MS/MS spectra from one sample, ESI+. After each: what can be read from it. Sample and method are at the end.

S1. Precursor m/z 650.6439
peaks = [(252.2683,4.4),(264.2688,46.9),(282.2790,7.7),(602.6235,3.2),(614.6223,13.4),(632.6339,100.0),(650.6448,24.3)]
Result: ceramide; Cer 18:1;O2/24:0; C42H83NO3; [M+H]+. Eluted at 8.9 min.
Peak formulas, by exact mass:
  252.2683 = C17H34N+
  264.2688 = C18H34N+
  282.2790 = C18H36NO+
  614.6223 = C42H80NO+
  632.6339 = C42H82NO2+
  650.6448 = C42H84NO3+ precursor

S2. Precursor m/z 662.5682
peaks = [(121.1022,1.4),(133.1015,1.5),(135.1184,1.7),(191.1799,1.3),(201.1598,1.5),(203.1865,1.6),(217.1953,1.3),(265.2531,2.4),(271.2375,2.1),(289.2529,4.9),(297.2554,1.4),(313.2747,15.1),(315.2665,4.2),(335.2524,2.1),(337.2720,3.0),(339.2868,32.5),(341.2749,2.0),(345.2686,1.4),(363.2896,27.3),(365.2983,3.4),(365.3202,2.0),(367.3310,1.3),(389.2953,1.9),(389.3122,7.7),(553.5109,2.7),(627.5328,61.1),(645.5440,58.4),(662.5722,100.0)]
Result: Lipid: DG 38:4 (C41H72O5, [M+NH4]+). Eluted at 7.9 min.
Peak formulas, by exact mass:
  289.2529 = C20H33O+
  313.2747 = C19H37O3+
  315.2665 = C22H35O+
  337.2720 = C21H37O3+
  363.2896 = C23H39O3+
  627.5328 = C41H71O4+
  645.5440 = C41H73O5+
  662.5722 = C41H76NO5+ precursor

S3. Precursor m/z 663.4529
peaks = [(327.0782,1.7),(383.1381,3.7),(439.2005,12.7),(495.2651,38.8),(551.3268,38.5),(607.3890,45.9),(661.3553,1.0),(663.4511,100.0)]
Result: Putatively Tris(2,4-di-tert-butylphenyl)phosphate (C42H63O4P, [M+H]+): CC(C)(C)c1ccc(OP(=O)(Oc2ccc(C(C)(C)C)cc2C(C)(C)C)Oc2ccc(C(C)(C)C)cc2C(C)(C)C)c(C(C)(C)C)c1. Class: Organic acids and derivatives / Organic phosphoric acids and derivatives. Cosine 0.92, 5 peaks. Eluted at 7.7 min.
Peak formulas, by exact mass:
  383.1381 = C22H24O4P+
  439.2005 = C26H32O4P+
  495.2651 = C30H40O4P+
  551.3268 = C34H48O4P+
  607.3890 = C38H56O4P+
  663.4511 = C42H64O4P+ precursor

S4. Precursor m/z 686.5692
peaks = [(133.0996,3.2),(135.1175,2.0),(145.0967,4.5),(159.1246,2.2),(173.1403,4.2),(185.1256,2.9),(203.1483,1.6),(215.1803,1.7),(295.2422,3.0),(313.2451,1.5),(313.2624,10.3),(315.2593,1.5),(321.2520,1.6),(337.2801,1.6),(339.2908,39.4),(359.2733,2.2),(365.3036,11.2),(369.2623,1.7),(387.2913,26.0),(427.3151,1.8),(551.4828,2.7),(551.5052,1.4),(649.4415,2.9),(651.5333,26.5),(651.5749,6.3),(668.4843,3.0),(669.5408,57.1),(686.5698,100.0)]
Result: Lipid: DG 18:1_22:5 (C43H72O5, [M+NH4]+). Eluted at 7.8 min.
Peak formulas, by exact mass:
  295.2422 = C22H31+
  339.2908 = C21H39O3+
  365.3036 = C23H41O3+
  387.2913 = C25H39O3+
  551.4828 = C38H63O2+
  651.5333 = C43H71O4+
  669.5408 = C43H73O5+
  686.5698 = C43H76NO5+ precursor

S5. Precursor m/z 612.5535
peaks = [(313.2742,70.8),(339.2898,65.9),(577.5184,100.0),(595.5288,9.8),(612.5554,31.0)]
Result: [M+NH4]+ of DG 16:0_18:1, C37H70O5 (rule-based lipid annotation). Eluted at 8.0 min.
Peak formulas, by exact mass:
  313.2742 = C19H37O3+
  339.2898 = C21H39O3+
  577.5184 = C37H69O4+
  595.5288 = C37H71O5+
  612.5554 = C37H74NO5+ precursor

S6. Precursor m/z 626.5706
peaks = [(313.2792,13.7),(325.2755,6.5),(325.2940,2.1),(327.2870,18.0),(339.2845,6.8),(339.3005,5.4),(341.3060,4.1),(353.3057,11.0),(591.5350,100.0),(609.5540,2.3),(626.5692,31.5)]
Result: Likely formula C38H72O5 ([M+NH4]+, ion C38H76NO5+). Likely class: Glycerolipids. Eluted at 8.3 min.
Peak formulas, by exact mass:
  327.2870 = C20H39O3+
  341.3060 = C21H41O3+
  353.3057 = C22H41O3+
  591.5350 = C38H71O4+
  626.5692 = C38H76NO5+ precursor

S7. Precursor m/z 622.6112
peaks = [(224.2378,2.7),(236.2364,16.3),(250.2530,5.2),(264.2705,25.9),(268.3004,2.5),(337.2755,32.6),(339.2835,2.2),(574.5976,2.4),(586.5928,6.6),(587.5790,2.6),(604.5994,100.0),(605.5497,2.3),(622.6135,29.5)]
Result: Likely formula C40H79NO3 ([M+H]+, ion C40H80NO3+). Likely class: Sphingolipids. Eluted at 8.5 min.
Peak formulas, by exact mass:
  236.2364 = C16H30N+
  250.2530 = C17H32N+
  586.5928 = C40H76NO+
  604.5994 = C40H78NO2+
  622.6135 = C40H80NO3+ precursor

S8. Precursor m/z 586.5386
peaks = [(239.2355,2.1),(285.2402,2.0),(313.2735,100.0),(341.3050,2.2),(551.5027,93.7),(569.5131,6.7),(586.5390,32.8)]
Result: diacylglycerol; DG 16:0_16:0; C35H68O5; [M+NH4]+. Eluted at 7.9 min.
Peak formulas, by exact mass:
  313.2735 = C19H37O3+
  551.5027 = C35H67O4+
  569.5131 = C35H69O5+
  586.5390 = C35H72NO5+ precursor

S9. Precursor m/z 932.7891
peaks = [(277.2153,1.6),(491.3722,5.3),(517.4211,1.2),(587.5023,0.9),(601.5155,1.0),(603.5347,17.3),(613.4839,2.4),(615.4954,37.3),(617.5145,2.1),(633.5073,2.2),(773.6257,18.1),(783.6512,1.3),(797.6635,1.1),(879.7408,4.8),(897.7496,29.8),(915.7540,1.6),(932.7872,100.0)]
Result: Best ion formula, uncertain: C57H106NO8+. Eluted at 8.9 min.
Peak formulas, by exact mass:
  277.2153 = C18H29O2+
  491.3722 = C30H51O5+
  603.5347 = C39H71O4+
  615.4954 = C39H67O5+
  617.5145 = C39H69O5+
  633.5073 = C39H69O6+
  773.6257 = C48H85O7+
  879.7408 = C57H99O6+
  897.7496 = C57H101O7+
  932.7872 = C57H106NO8+ precursor

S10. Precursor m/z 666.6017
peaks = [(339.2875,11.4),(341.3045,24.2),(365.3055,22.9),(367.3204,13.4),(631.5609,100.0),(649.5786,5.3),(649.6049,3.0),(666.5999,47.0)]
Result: DG 38:2, C41H76O5, [M+NH4]+; diacylglycerol by its class-specific fragments. Eluted at 8.6 min.
Peak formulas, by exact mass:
  339.2875 = C21H39O3+
  341.3045 = C21H41O3+
  365.3055 = C23H41O3+
  367.3204 = C23H43O3+
  649.5786 = C41H77O5+
  666.5999 = C41H80NO5+ precursor

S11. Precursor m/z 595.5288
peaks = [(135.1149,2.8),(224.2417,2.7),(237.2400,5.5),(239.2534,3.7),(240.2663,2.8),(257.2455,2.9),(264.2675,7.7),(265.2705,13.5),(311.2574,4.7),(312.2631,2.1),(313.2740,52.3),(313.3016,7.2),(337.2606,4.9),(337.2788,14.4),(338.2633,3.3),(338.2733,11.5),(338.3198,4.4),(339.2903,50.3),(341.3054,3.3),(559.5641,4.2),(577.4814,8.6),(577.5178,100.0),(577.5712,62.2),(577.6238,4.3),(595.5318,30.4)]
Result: Likely formula C37H70O5 ([M+H]+, ion C37H71O5+). Likely class: Glycerolipids. Eluted at 8.0 min.
Peak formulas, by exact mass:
  311.2574 = C19H35O3+
  313.2740 = C19H37O3+
  339.2903 = C21H39O3+
  577.5178 = C37H69O4+
  595.5318 = C37H71O5+ precursor

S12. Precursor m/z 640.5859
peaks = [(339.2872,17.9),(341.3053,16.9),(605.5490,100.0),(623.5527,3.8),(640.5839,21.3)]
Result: Likely formula C39H74O5 ([M+NH4]+, ion C39H78NO5+). Likely class: Glycerolipids. Eluted at 8.5 min.
Peak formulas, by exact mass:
  339.2872 = C21H39O3+
  341.3053 = C21H41O3+
  605.5490 = C39H73O4+
  640.5839 = C39H78NO5+ precursor

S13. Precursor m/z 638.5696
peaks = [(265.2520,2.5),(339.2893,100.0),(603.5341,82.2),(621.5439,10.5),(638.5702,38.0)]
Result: Head-group and chain ions give diacylglycerol: DG 18:1_18:1, C39H72O5, [M+NH4]+. Chain lengths come from the fragments; sn-positions and double-bond positions are open. Eluted at 8.1 min.
Peak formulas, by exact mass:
  339.2893 = C21H39O3+
  603.5341 = C39H71O4+
  621.5439 = C39H73O5+
  638.5702 = C39H76NO5+ precursor

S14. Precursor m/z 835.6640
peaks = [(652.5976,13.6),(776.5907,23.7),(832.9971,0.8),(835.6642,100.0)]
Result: [M+Na]+ of SM 42:2;O2, C47H93N2O6P. Eluted at 7.7 min.
Peak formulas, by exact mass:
  776.5907 = C44H84NNaO6P+
  835.6642 = C47H93N2NaO6P+ precursor

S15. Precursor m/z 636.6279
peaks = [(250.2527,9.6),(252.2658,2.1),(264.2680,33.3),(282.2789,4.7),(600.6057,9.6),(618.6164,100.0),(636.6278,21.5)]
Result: Lipid: Cer 18:1;O2/23:0 (C41H81NO3, [M+H]+). Double-bond positions are not determined. Eluted at 8.7 min.
Peak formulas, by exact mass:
  250.2527 = C17H32N+
  264.2680 = C18H34N+
  282.2789 = C18H36NO+
  600.6057 = C41H78NO+
  618.6164 = C41H80NO2+
  636.6278 = C41H82NO3+ precursor

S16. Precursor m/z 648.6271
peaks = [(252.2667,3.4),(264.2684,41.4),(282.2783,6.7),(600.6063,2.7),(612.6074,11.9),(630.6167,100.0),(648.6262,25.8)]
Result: Cer 18:1;O2/24:1, C42H81NO3, [M+H]+; ceramide by its class-specific fragments. Eluted at 8.5 min.
Peak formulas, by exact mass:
  264.2684 = C18H34N+
  282.2783 = C18H36NO+
  612.6074 = C42H78NO+
  630.6167 = C42H80NO2+
  648.6262 = C42H82NO3+ precursor

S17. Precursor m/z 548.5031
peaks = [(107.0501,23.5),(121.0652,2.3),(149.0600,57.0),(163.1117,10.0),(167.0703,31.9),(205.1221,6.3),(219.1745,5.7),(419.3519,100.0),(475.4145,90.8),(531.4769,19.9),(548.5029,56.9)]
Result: The ion is C35H66NO3+. Likely class: Fatty Acyls. Eluted at 8.2 min.
Peak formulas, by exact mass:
  149.0600 = C9H9O2+
  163.1117 = C11H15O+
  167.0703 = C9H11O3+
  205.1221 = C13H17O2+
  219.1745 = C15H23O+
  419.3519 = C27H47O3+
  475.4145 = C31H55O3+
  531.4769 = C35H63O3+
  548.5029 = C35H66NO3+ precursor

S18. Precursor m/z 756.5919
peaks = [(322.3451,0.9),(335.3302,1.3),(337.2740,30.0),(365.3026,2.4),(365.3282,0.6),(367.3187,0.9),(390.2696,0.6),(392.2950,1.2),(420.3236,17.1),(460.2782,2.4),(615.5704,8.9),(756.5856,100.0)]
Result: Likely formula C43H82NO7P ([M+H]+, ion C43H83NO7P+). Likely class: Glycerophospholipids. Eluted at 7.8 min.
Peak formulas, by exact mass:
  335.3302 = C23H43O+
  337.2740 = C21H37O3+
  365.3026 = C23H41O3+
  420.3236 = C22H47NO4P+
  615.5704 = C41H75O3+
  756.5856 = C43H83NO7P+ precursor

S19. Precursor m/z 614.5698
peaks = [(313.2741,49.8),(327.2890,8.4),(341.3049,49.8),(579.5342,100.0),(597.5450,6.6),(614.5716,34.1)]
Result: Fragments are those of a diacylglycerol. Mass fits DG 16:0_18:0, C37H72O5, as [M+NH4]+. The spectrum gives chain length, not branching or attachment site. Eluted at 8.4 min.
Peak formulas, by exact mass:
  313.2741 = C19H37O3+
  327.2890 = C20H39O3+
  341.3049 = C21H41O3+
  579.5342 = C37H71O4+
  597.5450 = C37H73O5+
  614.5716 = C37H76NO5+ precursor

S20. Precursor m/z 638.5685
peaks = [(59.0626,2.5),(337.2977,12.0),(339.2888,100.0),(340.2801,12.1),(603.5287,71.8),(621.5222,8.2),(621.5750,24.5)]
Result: [M+NH4]+ of DG 18:1_18:1, C39H72O5 (rule-based lipid annotation). Double-bond positions are not determined. Eluted at 7.6 min.
Peak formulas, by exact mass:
  339.2888 = C21H39O3+

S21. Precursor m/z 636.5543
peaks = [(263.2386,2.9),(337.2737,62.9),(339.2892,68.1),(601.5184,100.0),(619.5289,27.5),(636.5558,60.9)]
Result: DG 18:1_18:2, C39H70O5, [M+NH4]+; diacylglycerol by its class-specific fragments. Eluted at 7.7 min.
Peak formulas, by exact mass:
  337.2737 = C21H37O3+
  339.2892 = C21H39O3+
  601.5184 = C39H69O4+
  619.5289 = C39H71O5+
  636.5558 = C39H74NO5+ precursor

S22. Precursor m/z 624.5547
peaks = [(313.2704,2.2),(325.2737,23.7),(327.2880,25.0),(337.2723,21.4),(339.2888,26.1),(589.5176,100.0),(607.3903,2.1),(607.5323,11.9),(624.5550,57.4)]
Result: diacylglycerol; DG 35:2; C38H70O5; [M+NH4]+. Eluted at 7.9 min.
Peak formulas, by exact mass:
  325.2737 = C20H37O3+
  327.2880 = C20H39O3+
  337.2723 = C21H37O3+
  339.2888 = C21H39O3+
  589.5176 = C38H69O4+
  607.5323 = C38H71O5+

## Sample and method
Source: Homo sapiens
Material: plasma
Project: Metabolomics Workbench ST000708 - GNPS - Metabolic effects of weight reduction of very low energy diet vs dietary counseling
